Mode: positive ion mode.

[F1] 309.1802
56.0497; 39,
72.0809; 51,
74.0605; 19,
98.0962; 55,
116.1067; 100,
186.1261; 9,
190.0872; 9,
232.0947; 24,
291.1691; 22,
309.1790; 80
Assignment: Formula C16H24N2O4, ion [M+H]+. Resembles Diacetolol (CC(=O)Nc1ccc(OCC(O)CNC(C)C)c(C(C)=O)c1) but not peak for peak; possibly an isomer.
Assigned peaks: 56.0497 C3H6N+ | 72.0809 C4H10N+ | 74.0605 C3H8NO+ | 98.0962 C6H12N+ | 116.1067 C6H14NO+ (loss of C10H11NO3) | 291.1691 C16H23N2O3+ (loss of H2O) | 309.1790 C16H25N2O4+ precursor

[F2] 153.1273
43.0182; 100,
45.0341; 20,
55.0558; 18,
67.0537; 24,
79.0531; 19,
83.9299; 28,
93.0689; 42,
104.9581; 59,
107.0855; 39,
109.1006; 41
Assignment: The ion is C10H17O+. Confidence 0.99.
Candidates for C10H16O [M+H]+, with the chance of each: Pulegone, CC(C)=C1CCC(C)CC1=O (14%) | dihydrocarvone, C=C(C)C1CCC(C)C(=O)C1 (13%) | not listed (73%)
Assigned peaks: 43.0182 C2H3O+ (loss of C8H14) | 45.0341 C2H5O+ (loss of C8H12) | 67.0537 C5H7+ (loss of C5H10O) | 79.0531 C6H7+ (loss of C4H10O) | 93.0689 C7H9+ (loss of C3H8O) | 107.0855 C8H11+ (loss of C2H6O) | 109.1006 C8H13+ (loss of C2H4O)

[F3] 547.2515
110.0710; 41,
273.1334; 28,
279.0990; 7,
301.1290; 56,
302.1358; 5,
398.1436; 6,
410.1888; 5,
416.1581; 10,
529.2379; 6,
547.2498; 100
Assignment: Likely formula C25H34N6O8 ([M+H]+, ion C25H35N6O8+). Confidence 0.99.
Candidates for C25H34N6O8 [M+H]+, with the chance of each: CCC(C)C(NC(=O)C(CC(=O)O)NC(=O)C(Cc1ccc(O)cc1)NC(=O)C(N)Cc1cnc[nH]1)C(=O)O (in silico) (11%) | CC(C)CC(NC(=O)C(CC(=O)O)NC(=O)C(Cc1ccc(O)cc1)NC(=O)C(N)Cc1cnc[nH]1)C(=O)O (in silico) (10%) | not listed (79%)
Assigned peaks: 110.0710 C5H8N3+ | 279.0990 C14H11N6O+ | 398.1436 C19H20N5O5+ (loss of C6H15NO3) | 529.2379 C25H33N6O7+ (loss of H2O) | 547.2498 C25H35N6O8+ precursor

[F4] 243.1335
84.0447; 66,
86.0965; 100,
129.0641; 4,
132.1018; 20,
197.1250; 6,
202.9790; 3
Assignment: The ion is C11H19N2O4+. Likely class: Carboxylic acids and derivatives. Confidence 1.00.
Assigned peaks: 84.0447 C4H6NO+ (loss of C7H13NO3) | 86.0965 C5H12N+ (loss of C6H7NO4) | 132.1018 C6H14NO2+ (loss of C5H5NO2)

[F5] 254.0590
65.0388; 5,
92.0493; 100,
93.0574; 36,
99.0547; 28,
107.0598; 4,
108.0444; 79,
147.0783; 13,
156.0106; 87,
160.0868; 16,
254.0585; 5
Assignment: Likely formula C10H11N3O3S ([M+H]+, ion C10H12N3O3S+). Confidence 0.99.
Assigned peaks: 65.0388 C5H5+ (loss of C5H7N3O3S) | 92.0493 C6H6N+ (loss of C4H6N2O3S) | 93.0574 C6H7N+• | 99.0547 C4H7N2O+ (loss of C6H5NO2S) | 107.0598 C6H7N2+ (loss of C4H5NO3S) | 108.0444 C6H6NO+ (loss of C4H6N2O2S) | 147.0783 C8H9N3+• | 156.0106 C6H6NO2S+ (loss of C4H6N2O) | 160.0868 C9H10N3+ (loss of CH2O3S) | 254.0585 C10H12N3O3S+ precursor

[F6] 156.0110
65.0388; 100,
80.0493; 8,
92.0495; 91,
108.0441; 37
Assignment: The ion is C6H6NO2S+. May be an in-source fragment. Confidence 1.00.
Assigned peaks: 65.0388 C5H5+ (loss of CHNO2S) | 80.0493 C5H6N+ (loss of CO2S) | 92.0495 C6H6N+ (loss of O2S) | 108.0441 C6H6NO+ (loss of OS)

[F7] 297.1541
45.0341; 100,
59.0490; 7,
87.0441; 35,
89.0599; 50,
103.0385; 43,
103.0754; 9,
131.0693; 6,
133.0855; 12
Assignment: Likely formula C12H24O8 ([M+H]+, ion C12H25O8+). Confidence 0.98.
Assigned peaks: 45.0341 C2H5O+ | 59.0490 C3H7O+ | 87.0441 C4H7O2+ | 89.0599 C4H9O2+ | 103.0385 C4H7O3+ (loss of C8H18O5) | 103.0754 C5H11O2+ (loss of C7H14O6) | 131.0693 C6H11O3+ (loss of C6H14O5) | 133.0855 C6H13O3+ (loss of C6H12O5)

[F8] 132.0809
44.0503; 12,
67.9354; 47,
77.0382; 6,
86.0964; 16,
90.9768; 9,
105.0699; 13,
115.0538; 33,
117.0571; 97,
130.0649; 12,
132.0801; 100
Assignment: The ion is C9H10N+. Confidence 1.00.
Assigned peaks: 44.0503 C2H6N+ (loss of C7H4) | 77.0382 C6H5+ (loss of C3H5N) | 105.0699 C8H9+ (loss of HCN) | 115.0538 C9H7+ (loss of NH3) | 117.0571 C8H7N+• | 132.0801 C9H10N+ precursor

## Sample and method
Sample origin: Homo sapiens
Acquired on: 6545 Q-TOF LC/MS
Project: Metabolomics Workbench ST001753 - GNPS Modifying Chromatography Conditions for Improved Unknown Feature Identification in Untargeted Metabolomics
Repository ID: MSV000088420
